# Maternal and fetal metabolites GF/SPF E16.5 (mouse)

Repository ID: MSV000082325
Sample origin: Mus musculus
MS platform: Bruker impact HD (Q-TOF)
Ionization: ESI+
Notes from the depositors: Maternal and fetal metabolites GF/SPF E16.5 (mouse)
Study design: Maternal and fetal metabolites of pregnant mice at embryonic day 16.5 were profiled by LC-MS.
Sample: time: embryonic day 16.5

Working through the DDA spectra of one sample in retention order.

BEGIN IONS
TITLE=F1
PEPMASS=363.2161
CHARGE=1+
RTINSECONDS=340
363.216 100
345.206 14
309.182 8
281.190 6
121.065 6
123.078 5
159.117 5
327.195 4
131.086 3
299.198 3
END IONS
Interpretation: Ion C21H31O5+, likely [M+H]+ of C21H30O5; structure open. (p = 0.92).
Ranked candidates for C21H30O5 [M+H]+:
- 18-hydroxycorticosterone, CC12CCC(=O)C=C1CCC1C2C(O)CC2(CO)C(C(=O)CO)CCC12, p=24%
- CC12CCC(=O)C=C1CCC1C2C(O)CC2(C)C(C(O)C(=O)O)CCC12, p=12%
- CC12CCC(=O)C=C1CCC1C3CCC(O)(C(=O)CO)C3(C)CCC12O, p=11%
- Hydrocortisone, CC12CCC(=O)C=C1CCC1C2C(O)CC2(C)C1CCC2(O)C(=O)CO, p=9%
- 6-Hydroxycorticosterone, CC12CCC(=O)C=C1C(O)CC1C2C(O)CC2(C)C(C(=O)CO)CCC12, p=6%
- none of these, p=38%
Annotated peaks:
- 363.216 C21H31O5+ (precursor)
- 345.206 C21H29O4+ (loss of H2O)
- 327.195 C21H27O3+ (loss of 2 H2O)
- 309.182 C21H25O2+ (loss of 3 H2O)
- 299.198 C20H27O2+ (loss of CH2O2 + H2O)
- 281.190 C20H25O+ (loss of CH6O4)
- 159.117 C12H15+
- 131.086 C10H11+
- 121.065 C8H9O+

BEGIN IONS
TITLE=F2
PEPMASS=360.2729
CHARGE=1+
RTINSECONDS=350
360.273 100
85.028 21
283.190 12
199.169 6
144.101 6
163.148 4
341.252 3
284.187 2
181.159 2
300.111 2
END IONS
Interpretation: acylcarnitine; CAR 12:0;O; C19H37NO5; [M+H]+.
Annotated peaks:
- 360.273 C19H38NO5+ (precursor)
- 283.190 C16H27O4+ (loss of C3H11NO)
- 199.169 C12H23O2+
- 181.159 C12H21O+
- 163.148 C12H19+
- 144.101 C7H14NO2+
- 85.028 C4H5O2+

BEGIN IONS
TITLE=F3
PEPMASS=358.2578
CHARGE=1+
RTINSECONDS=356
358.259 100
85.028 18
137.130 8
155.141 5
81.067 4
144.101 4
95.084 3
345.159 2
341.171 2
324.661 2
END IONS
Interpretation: acylcarnitine; CAR 12:1;O; C19H35NO5; [M+H]+.
Annotated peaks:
- 358.259 C19H36NO5+ (precursor)
- 155.141 C10H19O+
- 144.101 C7H14NO2+
- 95.084 C7H11+
- 85.028 C4H5O2+

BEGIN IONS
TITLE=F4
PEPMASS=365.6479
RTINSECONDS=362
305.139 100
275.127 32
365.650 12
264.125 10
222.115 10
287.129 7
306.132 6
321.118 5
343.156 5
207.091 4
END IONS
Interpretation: Unknown.

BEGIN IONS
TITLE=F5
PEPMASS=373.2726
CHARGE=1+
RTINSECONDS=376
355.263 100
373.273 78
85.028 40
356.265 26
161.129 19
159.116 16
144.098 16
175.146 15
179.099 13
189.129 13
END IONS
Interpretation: The ion is C24H37O3+. (p = 0.95).
Annotated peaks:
- 373.273 C24H37O3+ (precursor)
- 355.263 C24H35O2+ (loss of H2O)
- 175.146 C13H19+
- 159.116 C12H15+
- 85.028 C4H5O2+
